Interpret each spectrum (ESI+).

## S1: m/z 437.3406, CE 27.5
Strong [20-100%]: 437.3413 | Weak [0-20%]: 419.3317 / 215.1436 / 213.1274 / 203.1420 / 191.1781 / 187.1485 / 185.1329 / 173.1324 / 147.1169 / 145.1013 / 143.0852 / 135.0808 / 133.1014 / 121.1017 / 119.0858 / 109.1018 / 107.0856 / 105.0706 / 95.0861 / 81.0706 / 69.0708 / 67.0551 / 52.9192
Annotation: The ion is C30H45O2+. Class: Prenol lipids. Estimated probability 1.00.
Fragment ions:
  67.0551 = C5H7+
  69.0708 = C5H9+
  81.0706 = C6H9+
  95.0861 = C7H11+
  105.0706 = C8H9+
  107.0856 = C8H11+
  109.1018 = C8H13+
  119.0858 = C9H11+
  121.1017 = C9H13+
  133.1014 = C10H13+
  135.0808 = C9H11O+
  143.0852 = C11H11+
  145.1013 = C11H13+
  147.1169 = C11H15+
  173.1324 = C13H17+
  185.1329 = C14H17+
  187.1485 = C14H19+
  213.1274 = C15H17O+
  215.1436 = C15H19O+
  419.3317 = C30H43O+
  437.3413 = C30H45O2+ precursor

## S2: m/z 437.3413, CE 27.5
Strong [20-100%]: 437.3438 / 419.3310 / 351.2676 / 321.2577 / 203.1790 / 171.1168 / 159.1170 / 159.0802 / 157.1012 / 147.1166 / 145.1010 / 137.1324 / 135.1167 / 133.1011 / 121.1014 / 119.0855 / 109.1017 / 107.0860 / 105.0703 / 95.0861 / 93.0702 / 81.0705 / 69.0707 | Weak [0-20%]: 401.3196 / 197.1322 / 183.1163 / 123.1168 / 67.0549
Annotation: The ion is C30H45O2+. Estimated probability 1.00.
Fragment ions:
  67.0549 = C5H7+
  69.0707 = C5H9+
  81.0705 = C6H9+
  93.0702 = C7H9+
  95.0861 = C7H11+
  105.0703 = C8H9+
  107.0860 = C8H11+
  109.1017 = C8H13+
  119.0855 = C9H11+
  121.1014 = C9H13+
  123.1168 = C9H15+
  133.1011 = C10H13+
  135.1167 = C10H15+
  137.1324 = C10H17+
  145.1010 = C11H13+
  147.1166 = C11H15+
  157.1012 = C12H13+
  159.0802 = C11H11O+
  159.1170 = C12H15+
  171.1168 = C13H15+
  183.1163 = C14H15+
  197.1322 = C15H17+
  203.1790 = C15H23+
  321.2577 = C24H33+
  351.2676 = C25H35O+
  401.3196 = C30H41+
  419.3310 = C30H43O+
  437.3438 = C30H45O2+ precursor

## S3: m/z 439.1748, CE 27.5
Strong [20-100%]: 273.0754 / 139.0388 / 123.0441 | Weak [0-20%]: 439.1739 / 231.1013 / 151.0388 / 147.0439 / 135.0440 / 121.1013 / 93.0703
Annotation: Best ion formula, uncertain: C25H27O7+. Estimated probability 0.62.
Fragment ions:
  93.0703 = C7H9+
  121.1013 = C9H13+
  123.0441 = C7H7O2+
  135.0440 = C8H7O2+
  139.0388 = C7H7O3+
  147.0439 = C9H7O2+
  151.0388 = C8H7O3+
  231.1013 = C14H15O3+
  273.0754 = C15H13O5+
  439.1739 = C25H27O7+ precursor

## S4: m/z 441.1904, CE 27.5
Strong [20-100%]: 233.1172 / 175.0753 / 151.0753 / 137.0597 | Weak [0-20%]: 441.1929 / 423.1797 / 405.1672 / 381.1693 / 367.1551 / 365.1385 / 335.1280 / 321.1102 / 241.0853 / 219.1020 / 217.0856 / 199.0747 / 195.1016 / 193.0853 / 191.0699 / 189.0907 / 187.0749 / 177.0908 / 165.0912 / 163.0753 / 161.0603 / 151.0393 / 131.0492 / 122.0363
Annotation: The ion is C25H29O7+. Estimated probability 0.93.
Fragment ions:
  131.0492 = C9H7O+
  137.0597 = C8H9O2+
  151.0393 = C8H7O3+
  151.0753 = C9H11O2+
  161.0603 = C10H9O2+
  163.0753 = C10H11O2+
  165.0912 = C10H13O2+
  175.0753 = C11H11O2+
  177.0908 = C11H13O2+
  187.0749 = C12H11O2+
  189.0907 = C12H13O2+
  191.0699 = C11H11O3+
  193.0853 = C11H13O3+
  195.1016 = C11H15O3+
  199.0747 = C13H11O2+
  217.0856 = C13H13O3+
  219.1020 = C13H15O3+
  233.1172 = C14H17O3+
  241.0853 = C15H13O3+
  335.1280 = C21H19O4+
  365.1385 = C22H21O5+
  367.1551 = C22H23O5+
  381.1693 = C23H25O5+
  423.1797 = C25H27O6+
  441.1929 = C25H29O7+ precursor

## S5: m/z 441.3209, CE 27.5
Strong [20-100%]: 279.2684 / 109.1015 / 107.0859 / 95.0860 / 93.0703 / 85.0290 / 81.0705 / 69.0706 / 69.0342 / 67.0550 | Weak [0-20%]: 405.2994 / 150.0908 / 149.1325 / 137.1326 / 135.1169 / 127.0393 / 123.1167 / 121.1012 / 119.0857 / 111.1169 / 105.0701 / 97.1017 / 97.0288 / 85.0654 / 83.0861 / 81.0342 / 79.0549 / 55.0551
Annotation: Level 4: C25H44O6 | [M+H]+.
Fragment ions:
  55.0551 = C4H7+
  67.0550 = C5H7+
  69.0342 = C4H5O+
  69.0706 = C5H9+
  79.0549 = C6H7+
  81.0342 = C5H5O+
  81.0705 = C6H9+
  83.0861 = C6H11+
  85.0290 = C4H5O2+
  85.0654 = C5H9O+
  93.0703 = C7H9+
  95.0860 = C7H11+
  97.0288 = C5H5O2+
  97.1017 = C7H13+
  105.0701 = C8H9+
  107.0859 = C8H11+
  109.1015 = C8H13+
  111.1169 = C8H15+
  119.0857 = C9H11+
  121.1012 = C9H13+
  123.1167 = C9H15+
  127.0393 = C6H7O3+
  135.1169 = C10H15+
  137.1326 = C10H17+
  149.1325 = C11H17+
  279.2684 = C19H35O+
  405.2994 = C25H41O4+

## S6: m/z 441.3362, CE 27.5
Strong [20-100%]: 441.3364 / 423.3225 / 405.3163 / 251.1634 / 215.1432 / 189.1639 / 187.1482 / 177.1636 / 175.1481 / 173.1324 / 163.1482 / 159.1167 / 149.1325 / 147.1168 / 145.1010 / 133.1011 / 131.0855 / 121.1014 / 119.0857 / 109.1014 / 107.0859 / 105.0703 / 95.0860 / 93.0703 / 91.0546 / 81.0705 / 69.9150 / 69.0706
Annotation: The ion is C29H45O3+. Estimated probability 1.00.
Fragment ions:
  69.0706 = C5H9+
  81.0705 = C6H9+
  91.0546 = C7H7+
  93.0703 = C7H9+
  95.0860 = C7H11+
  105.0703 = C8H9+
  107.0859 = C8H11+
  109.1014 = C8H13+
  119.0857 = C9H11+
  121.1014 = C9H13+
  131.0855 = C10H11+
  133.1011 = C10H13+
  145.1010 = C11H13+
  147.1168 = C11H15+
  149.1325 = C11H17+
  159.1167 = C12H15+
  163.1482 = C12H19+
  173.1324 = C13H17+
  175.1481 = C13H19+
  177.1636 = C13H21+
  187.1482 = C14H19+
  189.1639 = C14H21+
  215.1432 = C15H19O+
  405.3163 = C29H41O+
  441.3364 = C29H45O3+ precursor

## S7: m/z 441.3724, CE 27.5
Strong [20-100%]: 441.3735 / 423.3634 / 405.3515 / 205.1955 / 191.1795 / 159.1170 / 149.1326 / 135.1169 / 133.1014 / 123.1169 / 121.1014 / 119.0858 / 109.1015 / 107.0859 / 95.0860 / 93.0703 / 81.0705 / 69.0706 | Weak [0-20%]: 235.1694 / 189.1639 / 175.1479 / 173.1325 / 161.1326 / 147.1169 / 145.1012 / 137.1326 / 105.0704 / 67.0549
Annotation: Likely formula C30H48O2 ([M+H]+, ion C30H49O2+). Class: Prenol lipids. Estimated probability 0.83.
Fragment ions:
  67.0549 = C5H7+
  69.0706 = C5H9+
  81.0705 = C6H9+
  93.0703 = C7H9+
  95.0860 = C7H11+
  105.0704 = C8H9+
  107.0859 = C8H11+
  109.1015 = C8H13+
  119.0858 = C9H11+
  121.1014 = C9H13+
  123.1169 = C9H15+
  133.1014 = C10H13+
  135.1169 = C10H15+
  137.1326 = C10H17+
  145.1012 = C11H13+
  147.1169 = C11H15+
  149.1326 = C11H17+
  159.1170 = C12H15+
  161.1326 = C12H17+
  173.1325 = C13H17+
  175.1479 = C13H19+
  189.1639 = C14H21+
  191.1795 = C14H23+
  205.1955 = C15H25+
  235.1694 = C15H23O2+
  405.3515 = C30H45+
  423.3634 = C30H47O+
  441.3735 = C30H49O2+ precursor
Possible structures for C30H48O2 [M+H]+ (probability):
  allobetulone, CC1(C)CCC23CCC4(C)C(CCC5C6(C)CCC(=O)C(C)(C)C6CCC54C)C2C1OC3 0.08
  Canophyllal, CC1C(=O)CCC2C1(C)CCC1C2(C)CCC2(C)C3CC(C)(C)CCC3(C=O)CCC12C 0.06
  something else 0.86

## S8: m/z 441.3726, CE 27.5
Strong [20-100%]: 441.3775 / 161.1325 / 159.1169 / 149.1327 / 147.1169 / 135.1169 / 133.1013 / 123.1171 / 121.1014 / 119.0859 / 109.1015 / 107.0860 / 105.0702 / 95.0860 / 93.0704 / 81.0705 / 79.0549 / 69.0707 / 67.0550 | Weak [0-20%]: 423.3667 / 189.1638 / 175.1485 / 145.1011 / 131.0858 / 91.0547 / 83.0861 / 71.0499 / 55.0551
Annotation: The ion is C30H49O2+. Class: Prenol lipids. Estimated probability 1.00.
Fragment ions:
  55.0551 = C4H7+
  67.0550 = C5H7+
  69.0707 = C5H9+
  71.0499 = C4H7O+
  79.0549 = C6H7+
  81.0705 = C6H9+
  83.0861 = C6H11+
  91.0547 = C7H7+
  93.0704 = C7H9+
  95.0860 = C7H11+
  105.0702 = C8H9+
  107.0860 = C8H11+
  109.1015 = C8H13+
  119.0859 = C9H11+
  121.1014 = C9H13+
  123.1171 = C9H15+
  131.0858 = C10H11+
  133.1013 = C10H13+
  135.1169 = C10H15+
  145.1011 = C11H13+
  147.1169 = C11H15+
  149.1327 = C11H17+
  159.1169 = C12H15+
  161.1325 = C12H17+
  175.1485 = C13H19+
  189.1638 = C14H21+
  441.3775 = C30H49O2+ precursor
Possible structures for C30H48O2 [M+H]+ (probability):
  allobetulone, CC1(C)CCC23CCC4(C)C(CCC5C6(C)CCC(=O)C(C)(C)C6CCC54C)C2C1OC3 0.08
  Betulinaldehyde, C=C(C)C1CCC2(C=O)CCC3(C)C(CCC4C5(C)CCC(O)C(C)(C)C5CCC43C)C12 0.04
  CC1(C)CCC23CCC4(C)C(CCC5C6(C)C(=O)CCC(C)(C)C6CCC54C)C2C1OC3 0.04
  C=C(C=O)C1CCC2(C)CCC3(C)C(CCC4C5(C)CCC(O)C(C)(C)C5CCC43C)C12 0.03
  something else 0.81

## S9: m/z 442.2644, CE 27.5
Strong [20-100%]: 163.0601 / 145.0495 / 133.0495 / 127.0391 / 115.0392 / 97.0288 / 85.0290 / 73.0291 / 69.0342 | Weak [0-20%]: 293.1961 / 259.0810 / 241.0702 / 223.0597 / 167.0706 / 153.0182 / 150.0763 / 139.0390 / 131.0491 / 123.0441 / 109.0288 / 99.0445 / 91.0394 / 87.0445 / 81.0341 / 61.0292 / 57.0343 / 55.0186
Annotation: Level 2: 2-octoxy-6-[[(2S,3R,4S,5R)-3,4,5-trihydroxyoxan-2-yl]oxymethyl]oxane-3,4,5-triol | C19H36O10 | [M+NH4]+ | CCCCCCCCOC1OC(COC2OCC(O)C(O)C2O)C(O)C(O)C1O No standard was run, so an isomer is possible. (Fatty Acyls). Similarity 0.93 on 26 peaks.
Fragment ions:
  55.0186 = C3H3O+
  57.0343 = C3H5O+
  61.0292 = C2H5O2+
  69.0342 = C4H5O+
  73.0291 = C3H5O2+
  81.0341 = C5H5O+
  85.0290 = C4H5O2+
  87.0445 = C4H7O2+
  91.0394 = C3H7O3+
  97.0288 = C5H5O2+
  99.0445 = C5H7O2+
  109.0288 = C6H5O2+
  115.0392 = C5H7O3+
  127.0391 = C6H7O3+
  133.0495 = C5H9O4+
  145.0495 = C6H9O4+
  150.0763 = C5H12NO4+
  163.0601 = C6H11O5+
  223.0597 = C11H11O5+
  241.0702 = C11H13O6+

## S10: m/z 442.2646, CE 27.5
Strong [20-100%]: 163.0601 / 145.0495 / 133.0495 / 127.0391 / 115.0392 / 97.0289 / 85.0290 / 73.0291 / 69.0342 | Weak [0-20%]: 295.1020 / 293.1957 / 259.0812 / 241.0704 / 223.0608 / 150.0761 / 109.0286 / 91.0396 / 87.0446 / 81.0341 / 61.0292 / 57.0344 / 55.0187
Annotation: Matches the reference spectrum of 2-octoxy-6-[[(2S,3R,4S,5R)-3,4,5-trihydroxyoxan-2-yl]oxymethyl]oxane-3,4,5-triol. Formula C19H36O10, ion [M+NH4]+, structure CCCCCCCCOC1OC(COC2OCC(O)C(O)C2O)C(O)C(O)C1O. A positional isomer or stereoisomer could give the same spectrum. (Lipids and lipid-like molecules / Fatty Acyls).
Fragment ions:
  55.0187 = C3H3O+
  57.0344 = C3H5O+
  61.0292 = C2H5O2+
  69.0342 = C4H5O+
  73.0291 = C3H5O2+
  81.0341 = C5H5O+
  85.0290 = C4H5O2+
  87.0446 = C4H7O2+
  91.0396 = C3H7O3+
  97.0289 = C5H5O2+
  109.0286 = C6H5O2+
  115.0392 = C5H7O3+
  127.0391 = C6H7O3+
  133.0495 = C5H9O4+
  145.0495 = C6H9O4+
  150.0761 = C5H12NO4+
  163.0601 = C6H11O5+
  223.0608 = C11H11O5+
  241.0704 = C11H13O6+

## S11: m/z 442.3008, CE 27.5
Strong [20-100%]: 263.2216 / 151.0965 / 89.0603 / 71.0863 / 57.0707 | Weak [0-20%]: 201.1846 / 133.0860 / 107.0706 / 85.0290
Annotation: Likely formula C20H40O9 ([M+NH4]+, ion C20H44NO9+). Estimated probability 1.00.
Fragment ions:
  57.0707 = C4H9+
  71.0863 = C5H11+
  85.0290 = C4H5O2+
  89.0603 = C4H9O2+
  107.0706 = C4H11O3+
  133.0860 = C6H13O3+
  151.0965 = C6H15O4+
  201.1846 = C12H25O2+
  263.2216 = C14H31O4+
Possible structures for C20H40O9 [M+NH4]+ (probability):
  CCCCCCCCOCCOCCOCCOC1OC(CO)C(O)C(O)C1O (in silico) 0.19
  something else 0.81

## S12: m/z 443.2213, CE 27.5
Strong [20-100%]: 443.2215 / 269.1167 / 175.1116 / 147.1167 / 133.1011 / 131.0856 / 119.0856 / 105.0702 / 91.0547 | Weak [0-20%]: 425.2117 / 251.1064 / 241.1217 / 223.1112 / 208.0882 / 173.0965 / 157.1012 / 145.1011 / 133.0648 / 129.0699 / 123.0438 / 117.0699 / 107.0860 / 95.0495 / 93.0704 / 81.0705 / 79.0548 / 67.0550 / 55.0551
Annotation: Best ion formula, uncertain: C29H31O4+. Estimated probability 0.53.
Fragment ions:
  55.0551 = C4H7+
  67.0550 = C5H7+
  79.0548 = C6H7+
  81.0705 = C6H9+
  91.0547 = C7H7+
  93.0704 = C7H9+
  95.0495 = C6H7O+
  105.0702 = C8H9+
  107.0860 = C8H11+
  117.0699 = C9H9+
  119.0856 = C9H11+
  123.0438 = C7H7O2+
  129.0699 = C10H9+
  131.0856 = C10H11+
  133.0648 = C9H9O+
  133.1011 = C10H13+
  145.1011 = C11H13+
  147.1167 = C11H15+
  157.1012 = C12H13+
  173.0965 = C12H13O+
  175.1116 = C12H15O+
  223.1112 = C16H15O+
  241.1217 = C16H17O2+
  251.1064 = C17H15O2+
  269.1167 = C17H17O3+
  425.2117 = C29H29O3+
  443.2215 = C29H31O4+ precursor

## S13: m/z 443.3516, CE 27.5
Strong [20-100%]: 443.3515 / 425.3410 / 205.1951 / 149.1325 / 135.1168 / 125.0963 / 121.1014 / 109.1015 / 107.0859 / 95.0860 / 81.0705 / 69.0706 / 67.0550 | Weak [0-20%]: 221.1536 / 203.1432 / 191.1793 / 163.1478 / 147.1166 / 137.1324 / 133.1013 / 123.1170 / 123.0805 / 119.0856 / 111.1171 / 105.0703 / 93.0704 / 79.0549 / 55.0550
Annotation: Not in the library, but it fragments like Alpha-Boswellic acid (CC1(C)CCC2(C)CCC3(C)C(=CCC4C5(C)CCC(O)C(C)(C(=O)O)C5CCC43C)C2C1) offset by -14.0157 = -CH2. Likely C29H46O3, observed as [M+H]+. Likely change: one CH2 fewer (demethylated form or lower homolog). The scaffold is a hypothesis.
Fragment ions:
  55.0550 = C4H7+
  67.0550 = C5H7+
  69.0706 = C5H9+
  79.0549 = C6H7+
  81.0705 = C6H9+
  93.0704 = C7H9+
  95.0860 = C7H11+
  105.0703 = C8H9+
  107.0859 = C8H11+
  109.1015 = C8H13+
  111.1171 = C8H15+
  119.0856 = C9H11+
  121.1014 = C9H13+
  123.1170 = C9H15+
  133.1013 = C10H13+
  135.1168 = C10H15+
  137.1324 = C10H17+
  147.1166 = C11H15+
  149.1325 = C11H17+
  163.1478 = C12H19+
  191.1793 = C14H23+
  205.1951 = C15H25+
  221.1536 = C14H21O2+
  425.3410 = C29H45O2+
  443.3515 = C29H47O3+ precursor

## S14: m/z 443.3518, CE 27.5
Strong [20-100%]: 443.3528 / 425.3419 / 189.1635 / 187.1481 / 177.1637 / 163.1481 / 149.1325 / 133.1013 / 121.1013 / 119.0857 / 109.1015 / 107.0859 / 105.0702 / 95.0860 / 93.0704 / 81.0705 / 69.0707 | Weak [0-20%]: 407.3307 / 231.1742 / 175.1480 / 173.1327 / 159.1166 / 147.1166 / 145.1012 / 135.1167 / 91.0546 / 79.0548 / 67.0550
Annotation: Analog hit: Asiatic Acid | CC1CCC2(C(=O)O)CCC3(C)C(=CCC4C5(C)CC(O)C(O)C(C)(CO)C5CCC43C)C2C1C | [M+H-H2O]+ | delta -27.9949 | -CO. That gives C29H47O3+. The formula is firmer than the structure.
Fragment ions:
  67.0550 = C5H7+
  69.0707 = C5H9+
  79.0548 = C6H7+
  81.0705 = C6H9+
  91.0546 = C7H7+
  93.0704 = C7H9+
  95.0860 = C7H11+
  105.0702 = C8H9+
  107.0859 = C8H11+
  109.1015 = C8H13+
  119.0857 = C9H11+
  121.1013 = C9H13+
  133.1013 = C10H13+
  135.1167 = C10H15+
  145.1012 = C11H13+
  147.1166 = C11H15+
  149.1325 = C11H17+
  159.1166 = C12H15+
  163.1481 = C12H19+
  173.1327 = C13H17+
  175.1480 = C13H19+
  177.1637 = C13H21+
  187.1481 = C14H19+
  189.1635 = C14H21+
  407.3307 = C29H43O+
  425.3419 = C29H45O2+
  443.3528 = C29H47O3+ precursor

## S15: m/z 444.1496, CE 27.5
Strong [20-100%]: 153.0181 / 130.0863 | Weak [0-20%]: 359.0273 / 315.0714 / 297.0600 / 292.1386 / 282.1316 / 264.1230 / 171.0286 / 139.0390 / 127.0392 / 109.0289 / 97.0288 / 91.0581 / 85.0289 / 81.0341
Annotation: The ion is C19H26NO11+. Class: Benzene and substituted derivatives. Estimated probability 0.97.
Fragment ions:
  81.0341 = C5H5O+
  85.0289 = C4H5O2+
  97.0288 = C5H5O2+
  109.0289 = C6H5O2+
  127.0392 = C6H7O3+
  130.0863 = C6H12NO2+
  139.0390 = C7H7O3+
  153.0181 = C7H5O4+
  171.0286 = C7H7O5+
  264.1230 = C14H18NO4+
  292.1386 = C12H22NO7+
  297.0600 = C13H13O8+
  315.0714 = C13H15O9+

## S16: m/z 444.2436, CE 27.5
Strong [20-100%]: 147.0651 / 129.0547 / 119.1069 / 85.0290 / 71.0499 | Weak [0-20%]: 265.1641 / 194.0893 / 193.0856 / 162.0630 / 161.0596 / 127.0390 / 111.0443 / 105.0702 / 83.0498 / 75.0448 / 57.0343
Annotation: Likely formula C18H34O11 ([M+NH4]+, ion C18H38NO11+). Class: Organooxygen compounds. Estimated probability 0.98.
Fragment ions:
  57.0343 = C3H5O+
  71.0499 = C4H7O+
  75.0448 = C3H7O2+
  83.0498 = C5H7O+
  85.0290 = C4H5O2+
  105.0702 = C8H9+
  111.0443 = C6H7O2+
  119.1069 = C6H15O2+
  127.0390 = C6H7O3+
  129.0547 = C6H9O3+
  147.0651 = C6H11O4+
  161.0596 = C10H9O2+
  193.0856 = C11H13O3+
  265.1641 = C12H25O6+

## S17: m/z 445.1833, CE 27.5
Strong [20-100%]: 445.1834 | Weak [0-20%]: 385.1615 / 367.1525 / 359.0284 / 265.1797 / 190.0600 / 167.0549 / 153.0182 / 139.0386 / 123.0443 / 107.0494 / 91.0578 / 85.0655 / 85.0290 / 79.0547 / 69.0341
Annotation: Likely formula C22H30O8 ([M+Na]+, ion C22H30NaO8+). Class: Prenol lipids. Estimated probability 0.97.
Fragment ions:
  69.0341 = C4H5O+
  79.0547 = C6H7+
  85.0290 = C4H5O2+
  85.0655 = C5H9O+
  107.0494 = C7H7O+
  123.0443 = C7H7O2+
  139.0386 = C7H7O3+
  153.0182 = C7H5O4+
  167.0549 = C5H11O6+
  190.0600 = C9H11NaO3+•
  265.1797 = C16H25O3+
  367.1525 = C20H24NaO5+
  385.1615 = C20H26NaO6+
  445.1834 = C22H30NaO8+ precursor

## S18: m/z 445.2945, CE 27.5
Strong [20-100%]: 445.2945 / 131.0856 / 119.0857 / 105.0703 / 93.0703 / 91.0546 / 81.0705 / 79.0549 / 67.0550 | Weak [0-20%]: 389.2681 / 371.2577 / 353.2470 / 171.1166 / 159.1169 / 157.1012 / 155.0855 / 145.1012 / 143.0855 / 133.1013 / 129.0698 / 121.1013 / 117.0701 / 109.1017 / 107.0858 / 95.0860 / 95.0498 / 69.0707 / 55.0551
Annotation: The ion is C27H41O5+. Estimated probability 0.99.
Fragment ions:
  55.0551 = C4H7+
  67.0550 = C5H7+
  69.0707 = C5H9+
  79.0549 = C6H7+
  81.0705 = C6H9+
  91.0546 = C7H7+
  93.0703 = C7H9+
  95.0498 = C6H7O+
  95.0860 = C7H11+
  105.0703 = C8H9+
  107.0858 = C8H11+
  109.1017 = C8H13+
  117.0701 = C9H9+
  119.0857 = C9H11+
  121.1013 = C9H13+
  129.0698 = C10H9+
  131.0856 = C10H11+
  133.1013 = C10H13+
  143.0855 = C11H11+
  145.1012 = C11H13+
  155.0855 = C12H11+
  157.1012 = C12H13+
  159.1169 = C12H15+
  171.1166 = C13H15+
  353.2470 = C24H33O2+
  371.2577 = C24H35O3+
  389.2681 = C24H37O4+
  445.2945 = C27H41O5+ precursor

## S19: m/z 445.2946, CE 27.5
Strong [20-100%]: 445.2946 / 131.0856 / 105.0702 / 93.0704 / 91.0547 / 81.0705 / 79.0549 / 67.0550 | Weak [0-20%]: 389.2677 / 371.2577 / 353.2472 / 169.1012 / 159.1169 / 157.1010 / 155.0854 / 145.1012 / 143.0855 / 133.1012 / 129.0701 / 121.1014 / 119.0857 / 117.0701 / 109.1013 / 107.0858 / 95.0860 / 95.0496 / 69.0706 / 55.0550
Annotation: The ion is C27H41O5+. Estimated probability 0.99.
Fragment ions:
  55.0550 = C4H7+
  67.0550 = C5H7+
  69.0706 = C5H9+
  79.0549 = C6H7+
  81.0705 = C6H9+
  91.0547 = C7H7+
  93.0704 = C7H9+
  95.0496 = C6H7O+
  95.0860 = C7H11+
  105.0702 = C8H9+
  107.0858 = C8H11+
  109.1013 = C8H13+
  117.0701 = C9H9+
  119.0857 = C9H11+
  121.1014 = C9H13+
  129.0701 = C10H9+
  131.0856 = C10H11+
  133.1012 = C10H13+
  143.0855 = C11H11+
  145.1012 = C11H13+
  155.0854 = C12H11+
  157.1010 = C12H13+
  159.1169 = C12H15+
  169.1012 = C13H13+
  353.2472 = C24H33O2+
  371.2577 = C24H35O3+
  389.2677 = C24H37O4+
  445.2946 = C27H41O5+ precursor

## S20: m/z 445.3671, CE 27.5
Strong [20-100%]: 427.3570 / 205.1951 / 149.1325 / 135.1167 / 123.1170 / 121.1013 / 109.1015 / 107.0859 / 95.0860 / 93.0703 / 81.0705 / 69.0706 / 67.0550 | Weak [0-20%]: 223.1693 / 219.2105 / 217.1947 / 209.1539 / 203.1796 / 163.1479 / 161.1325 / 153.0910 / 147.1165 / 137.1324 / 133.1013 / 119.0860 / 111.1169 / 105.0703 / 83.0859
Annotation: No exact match. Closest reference: 21-Hopen-3-on, CC1(C)CCC2(C)C(CCC3(C)C2CCC2C4(C)CCC(=O)C(C)(C)C4CCC23C)C1O ([M+H]+ 443.3884), shifted by +1.9793 (+O -CH2). That gives C29H48O3 ([M+H]+). The formula is firmer than the structure.
Fragment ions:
  67.0550 = C5H7+
  69.0706 = C5H9+
  81.0705 = C6H9+
  83.0859 = C6H11+
  93.0703 = C7H9+
  95.0860 = C7H11+
  105.0703 = C8H9+
  107.0859 = C8H11+
  109.1015 = C8H13+
  119.0860 = C9H11+
  121.1013 = C9H13+
  123.1170 = C9H15+
  133.1013 = C10H13+
  135.1167 = C10H15+
  137.1324 = C10H17+
  147.1165 = C11H15+
  149.1325 = C11H17+
  161.1325 = C12H17+
  163.1479 = C12H19+
  203.1796 = C15H23+
  205.1951 = C15H25+
  209.1539 = C13H21O2+
  217.1947 = C16H25+
  219.2105 = C16H27+
  223.1693 = C14H23O2+
  427.3570 = C29H47O2+

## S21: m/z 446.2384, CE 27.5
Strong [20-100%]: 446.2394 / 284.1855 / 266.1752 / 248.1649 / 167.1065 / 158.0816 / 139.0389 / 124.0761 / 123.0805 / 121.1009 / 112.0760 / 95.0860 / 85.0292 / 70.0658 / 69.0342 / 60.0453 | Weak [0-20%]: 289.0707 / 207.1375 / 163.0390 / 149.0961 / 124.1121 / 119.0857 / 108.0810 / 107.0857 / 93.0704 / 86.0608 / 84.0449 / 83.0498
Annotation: The ion is C21H36NO9+. Estimated probability 0.98.
Fragment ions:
  60.0453 = C2H6NO+
  69.0342 = C4H5O+
  70.0658 = C4H8N+
  83.0498 = C5H7O+
  84.0449 = C4H6NO+
  85.0292 = C4H5O2+
  86.0608 = C4H8NO+
  93.0704 = C7H9+
  95.0860 = C7H11+
  107.0857 = C8H11+
  108.0810 = C7H10N+
  112.0760 = C6H10NO+
  119.0857 = C9H11+
  121.1009 = C9H13+
  123.0805 = C8H11O+
  124.0761 = C7H10NO+
  124.1121 = C8H14N+
  139.0389 = C7H7O3+
  149.0961 = C10H13O+
  158.0816 = C7H12NO3+
  163.0390 = C9H7O3+
  167.1065 = C10H15O2+
  207.1375 = C13H19O2+
  248.1649 = C15H22NO2+
  266.1752 = C15H24NO3+
  284.1855 = C15H26NO4+
  446.2394 = C21H36NO9+ precursor

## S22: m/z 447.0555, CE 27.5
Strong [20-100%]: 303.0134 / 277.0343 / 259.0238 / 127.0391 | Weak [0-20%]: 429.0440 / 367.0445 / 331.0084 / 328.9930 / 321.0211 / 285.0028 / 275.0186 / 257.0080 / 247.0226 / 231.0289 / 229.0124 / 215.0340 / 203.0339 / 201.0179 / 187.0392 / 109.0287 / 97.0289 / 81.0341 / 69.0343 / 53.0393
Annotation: The ion is C20H15O12+. Class: Tannins. Estimated probability 0.99.
Fragment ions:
  53.0393 = C4H5+
  69.0343 = C4H5O+
  81.0341 = C5H5O+
  97.0289 = C5H5O2+
  109.0287 = C6H5O2+
  127.0391 = C6H7O3+
  187.0392 = C11H7O3+
  203.0339 = C11H7O4+
  215.0340 = C12H7O4+
  231.0289 = C12H7O5+
  259.0238 = C13H7O6+
  275.0186 = C13H7O7+
  277.0343 = C13H9O7+
  367.0445 = C19H11O8+

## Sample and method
Species named by the depositors: Vernicia fordii
Mass spectrometer: Q Exactive
Title: Reference metabolome of Vernicia fordii, several tissues, redundant spectra removed
